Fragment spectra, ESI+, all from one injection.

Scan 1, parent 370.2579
85.0307|3.94
95.0560|0.90
97.1023|0.91
122.0618|7.68
128.0600|2.10
128.1439|1.57 C8H18N+
136.0763|26.83 C8H10NO+
136.0975|0.54
144.1027|1.67 C7H14NO2+
146.0583|1.68
160.0783|1.17
162.0908|9.95 C10H12NO+
173.1305|2.44
175.0130|0.61
180.1024|7.91 C10H14NO2+
191.1819|1.92
203.1359|0.66
206.1567|0.67
214.1850|2.03
252.1579|4.78
278.1740|3.48
296.1873|3.99 C16H26NO4+
296.2176|0.80
310.1369|1.63
310.1710|3.27
311.2234|1.64 C18H31O4+
314.1197|7.63
317.2409|0.83
329.0105|3.78
334.2869|3.39
335.2224|2.55 C20H31O4+
352.1876|2.61
352.2472|3.48 C20H34NO4+
370.2585|100.00 C20H36NO5+ precursor
Annotation: The ion is C20H36NO5+. Confidence 0.92. Retention 0.8 min.

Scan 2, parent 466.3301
84.0831|0.71
155.0095|1.06
294.3158|33.72 C20H40N+
312.3274|14.03 C20H42NO+
392.2900|3.85
423.2872|1.62 C21H44O6P+
448.3188|14.18 C23H47NO5P+
466.3296|100.00 C23H49NO6P+ precursor
Annotation: The ion is C23H49NO6P+. Likely class: Glycerophospholipids. Confidence 1.00. Retention 3.0 min.

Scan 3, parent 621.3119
147.1165|1.57
159.0803|1.86
193.0410|1.36
205.0408|1.57
213.1637|1.99
215.1427|5.33 C15H19O+
223.0518|13.68 C11H12O3P+
241.0622|2.53 C11H14O4P+
241.1948|2.06
243.1738|2.29
244.9971|1.41
271.2058|11.77 C19H27O+
279.1147|16.24 C15H20O3P+
297.1244|2.71 C15H22O4P+
321.0281|1.73
335.1776|15.75 C19H28O3P+
377.0920|2.33
397.0602|5.76 C17H19O7P2+
433.1541|8.87 C19H31O7P2+
453.1231|23.45 C21H27O7P2+
509.1857|58.79 C25H35O7P2+
565.2487|38.09 C29H43O7P2+
619.3433|3.24
621.3114|100.00 C33H51O7P2+ precursor
Annotation: C33H51O7P2+; most likely C33H50O7P2 as [M+H]+. No structure assigned. Confidence 0.96. Retention 4.7 min.
Possible structures for C33H50O7P2 [M+H]+ (probability): CC(C)(C)c1ccc(OP2OCC3(CO2)COP(=O)(Oc2ccc(C(C)(C)C)cc2C(C)(C)C)OC3)c(C(C)(C)C)c1 30%; CC(C)(C)c1ccc(OP2(=O)OCC3(CO2)COP(=O)(c2ccc(C(C)(C)C)cc2C(C)(C)C)OC3)c(C(C)(C)C)c1 (in silico) 4%; something else 66%

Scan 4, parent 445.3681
57.0718|1.82
97.1031|1.59
135.0800|1.77 C9H11O+
137.0602|6.91 C8H9O2+
139.0761|3.65 C8H11O2+
151.0757|4.52 C9H11O2+
165.0903|4.88
175.1102|2.24
175.1518|2.05
177.0900|2.99
179.1071|2.63 C11H15O2+
189.1286|2.36 C13H17O+
191.1065|1.53 C12H15O2+
193.1206|3.20
207.1374|2.37 C13H19O2+
221.1567|1.78
235.1689|1.53 C15H23O2+
249.1905|2.73
263.2004|4.01 C17H27O2+
277.2170|3.70 C18H29O2+
291.2323|3.66 C19H31O2+
305.2087|1.94
307.2992|2.33 C21H39O+
319.2242|2.67
333.2421|2.93 C21H33O3+
333.2765|2.13
341.0204|2.98
361.2763|2.53 C23H37O3+
385.3462|11.61 C27H45O+
399.3614|9.31 C28H47O+
403.3598|25.76 C27H47O2+
417.3743|22.19 C28H49O2+
427.3592|9.89 C29H47O2+
428.3547|1.95
428.3791|1.61
445.3690|100.00 C29H49O3+ precursor
Annotation: The ion is C29H49O3+. Confidence 0.97. Retention 5.3 min.

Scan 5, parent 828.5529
146.9809|0.62
184.0733|1.58
467.3745|0.62 C28H51O5+
603.5338|1.91
623.5027|1.03
645.4861|12.08
655.5593|0.65
768.5125|0.51
769.4777|10.36 C43H71NaO8P+
770.5656|0.68
810.5991|3.11
828.5532|100.00 C46H80NNaO8P+ precursor
Annotation: C46H80NNaO8P+; most likely C46H80NO8P as [M+Na]+. No structure assigned. Confidence 0.91. Retention 5.9 min.

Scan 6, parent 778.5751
292.3011|2.30
339.2903|1.89
387.2893|1.90
389.3061|65.77 C25H41O3+
390.2777|28.30
464.3114|1.41
512.3141|3.63 C27H47NO6P+
637.5561|20.39 C43H73O3+
760.5623|2.78 C45H79NO6P+
778.5751|100.00 C45H81NO7P+ precursor
Annotation: C45H81NO7P+; most likely C45H80NO7P as [M+H]+. No structure assigned. Confidence 0.99. Retention 7.2 min.

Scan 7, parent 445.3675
55.0584|1.61
57.0729|1.54
69.0730|3.38
71.0919|1.65
81.0720|2.84
83.0879|3.11
93.0698|1.81 C7H9+
95.0880|1.74
97.1047|2.58
111.1182|2.63
121.1042|3.10
123.1177|3.23 C9H15+
125.1350|2.35
135.1160|1.64
139.0760|20.17 C8H11O2+
149.1336|3.11 C11H17+
151.0760|2.19 C9H11O2+
163.1479|2.99 C12H19+
165.0550|4.38 C9H9O3+
165.0914|3.10 C10H13O2+
177.1653|2.51
193.0863|4.87 C11H13O3+
217.1258|2.18
221.1156|2.03
231.1418|1.96
233.2264|2.03 C17H29+
289.2884|11.48 C21H37+
305.2111|2.22 C19H29O3+
307.2988|17.65 C21H39O+
333.2444|1.90 C21H33O3+
399.3611|1.62 C28H47O+
409.3330|2.11
417.3665|2.75
417.3831|6.37
427.3566|9.71 C29H47O2+
445.3679|100.00 C29H49O3+ precursor
Annotation: The ion is C29H49O3+. Confidence 0.98. Retention 7.3 min.

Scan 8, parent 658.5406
239.2374|2.50
257.2484|2.67
269.2274|2.02
293.2258|7.14 C22H29+
311.2375|11.30 C22H31O+
313.2744|100.00 C19H37O3+
337.2751|2.70
385.2752|21.18 C25H37O3+
623.5043|12.12 C41H67O4+
641.5165|21.06 C41H69O5+
658.5402|78.52 C41H72NO5+ precursor
Annotation: Lipid: DG 16:0_22:6 (C41H68O5, [M+NH4]+). Retention 7.4 min.

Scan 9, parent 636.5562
245.2262|2.46
263.2372|5.61 C18H31O+
265.2528|2.96
337.2748|82.91 C21H37O3+
339.2902|91.99 C21H39O3+
601.5190|100.00 C39H69O4+
619.5294|28.25 C39H71O5+
636.5558|28.15 C39H74NO5+ precursor
Annotation: Lipid: DG 18:1_18:2 (C39H70O5, [M+NH4]+). Retention 7.6 min.

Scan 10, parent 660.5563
203.1795|6.12 C15H23+
269.2263|10.15 C20H29+
287.2367|16.54 C20H31O+
313.2738|3.87
337.2742|3.45
339.2896|100.00 C21H39O3+
361.2731|18.03 C23H37O3+
625.5167|26.05 C41H69O4+
643.5274|35.01 C41H71O5+
660.5543|57.23 C41H74NO5+ precursor
Annotation: DG 18:1_20:4, C41H70O5, [M+NH4]+; diacylglycerol by its class-specific fragments. Double-bond positions are not determined. Retention 7.6 min.

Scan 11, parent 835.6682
536.4023|0.54
652.5989|15.94
776.5920|26.15 C44H84NNaO6P+
833.0120|0.81
835.6667|100.00 C47H93N2NaO6P+ precursor
Annotation: Lipid SM 42:2;O2 (C47H93N2O6P, [M+Na]+); chains and positions are not fixed. Confidence 0.95. Retention 7.8 min.

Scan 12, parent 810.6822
184.0733|1.35
252.2697|3.49 C17H34N+
264.2696|20.23 C18H34N+
282.2797|1.64
384.3847|2.08 C24H50NO2+
481.4260|1.75 C30H57O4+
530.3903|0.89
602.5237|1.19
618.6186|6.06 C41H80NO2+
630.6187|42.38 C42H80NO2+
632.6332|7.51 C42H82NO2+
648.6287|14.44 C42H82NO3+
669.6200|1.09
792.6306|0.88
808.1125|1.27
810.6805|100.00 C48H92NO8+ precursor
Annotation: Level 3: HexCer 18:1;O2/24:1 | C48H91NO8 | [M+H]+. Retention 8.2 min.

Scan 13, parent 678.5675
93.0720|0.67
121.1034|1.26
123.1198|0.70
133.1042|0.54
135.1197|0.98
145.0932|1.88
147.1174|0.75
149.1337|0.52
163.1486|2.18 C12H19+
177.1627|1.14
233.2276|1.27 C17H29+
239.2407|0.94
243.2112|2.96 C18H27+
245.2268|1.11 C18H29+
261.2220|5.59 C18H29O+
263.2412|1.97
265.2565|0.87
271.2500|0.64
289.2502|0.60
313.2708|1.95
355.2832|2.60 C21H39O4+
377.2740|2.74
379.2871|13.81 C23H39O4+
381.3011|15.95 C23H41O4+
383.3166|24.73 C23H43O4+
405.3004|15.94 C25H41O4+
407.3170|3.83 C25H43O4+
409.3243|1.25
489.3905|1.13
573.4869|15.97 C37H65O4+
575.5063|0.74
601.5210|13.27 C39H69O4+
631.4958|0.65
643.5408|0.98
661.5392|7.38 C41H73O6+
678.5661|100.00 C41H76NO6+ precursor
Annotation: [M+NH4]+ of TG 38:3, C41H72O6 (rule-based lipid annotation). Retention 8.3 min.

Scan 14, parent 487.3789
69.0744|6.68
83.0879|13.75
135.0803|4.67 C9H11O+
135.1180|4.67 C10H15+
151.0776|8.65
157.1003|5.04
163.1144|6.42
165.0913|47.14 C10H13O2+
171.1187|3.95
175.0758|13.31 C11H11O2+
175.1148|9.31
177.0903|13.85 C11H13O2+
179.0735|4.03
189.0915|8.09 C12H13O2+
191.1070|16.08 C12H15O2+
203.1062|24.45 C13H15O2+
205.1237|16.76 C13H17O2+
217.1246|7.40
219.1413|4.46
231.1315|6.88
231.1395|12.23 C15H19O2+
232.9884|23.56
245.1529|7.08 C16H21O2+
287.2168|10.22
324.9169|9.06
385.3443|3.95
417.3763|19.80
417.3965|4.11
426.9937|6.23
427.0087|17.21
427.3557|71.97 C29H47O2+
428.3684|6.24
429.3689|4.17
429.3967|6.25
445.3668|100.00 C29H49O3+
487.3777|54.98 C31H51O4+ precursor
Annotation: The ion is C31H51O4+. Confidence 0.98. Retention 9.8 min.

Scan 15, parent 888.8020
245.2270|2.03
263.2373|6.21 C18H31O+
265.2529|3.88
327.2897|3.07
339.2897|2.83
561.4873|2.93
575.5032|24.82 C37H67O4+
577.5174|3.77
587.5026|7.86 C38H67O4+
587.6528|2.00
589.5185|100.00 C38H69O4+
591.5326|84.03 C38H71O4+
601.5179|89.06 C39H69O4+
603.5327|33.40 C39H71O4+
615.5340|27.98 C40H71O4+
617.5489|3.83
629.5499|4.20 C41H73O4+
853.7647|4.34 C56H101O5+
871.7744|23.71 C56H103O6+
885.9790|4.29
888.7997|52.00 C56H106NO6+ precursor
Annotation: [M+NH4]+ of TG 53:3, C56H102O6 (rule-based lipid annotation). Retention 10.5 min.

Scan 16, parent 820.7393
263.2361|1.63
519.4406|3.87 C33H59O4+
520.4421|1.18
521.4555|22.44 C33H61O4+
522.4598|1.21
523.4720|40.50 C33H63O4+
547.4721|45.04 C35H63O4+
549.4868|4.84 C35H65O4+
575.5021|43.33 C37H67O4+
577.5179|3.36 C37H69O4+
602.5220|1.01
603.5332|14.93 C39H71O4+
803.7064|1.72
820.7378|100.00 C51H98NO6+ precursor
Annotation: Lipid: TG 48:2 (C51H94O6, [M+NH4]+). Retention 10.7 min.

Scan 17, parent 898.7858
263.2366|2.96
577.5151|2.50
599.5021|64.84 C39H67O4+
600.5061|4.31
601.5170|100.00 C39H69O4+
603.5319|3.89
863.7416|3.27
881.7568|33.40 C57H101O6+
895.9272|2.18
898.7820|85.45 C57H104NO6+ precursor
Annotation: triacylglycerol; TG 54:5; C57H100O6; [M+NH4]+. Retention 10.8 min.

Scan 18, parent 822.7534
521.4554|6.20 C33H61O4+
522.4584|1.72
523.4724|50.78 C33H63O4+
524.4776|3.89
525.4760|3.46
548.4751|4.32
549.4873|72.46 C35H65O4+
551.5027|10.96 C35H67O4+
576.5068|4.50
577.5181|57.96 C37H69O4+
605.5483|5.44 C39H73O4+
805.7245|1.63
822.7526|100.00 C51H100NO6+ precursor
Annotation: Lipid: TG 48:1 (C51H96O6, [M+NH4]+). Retention 10.9 min.

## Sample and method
Organism listed for the study: Homo sapiens/Rattus norvegicus
This injection: method: QTOF positive mode
Dataset: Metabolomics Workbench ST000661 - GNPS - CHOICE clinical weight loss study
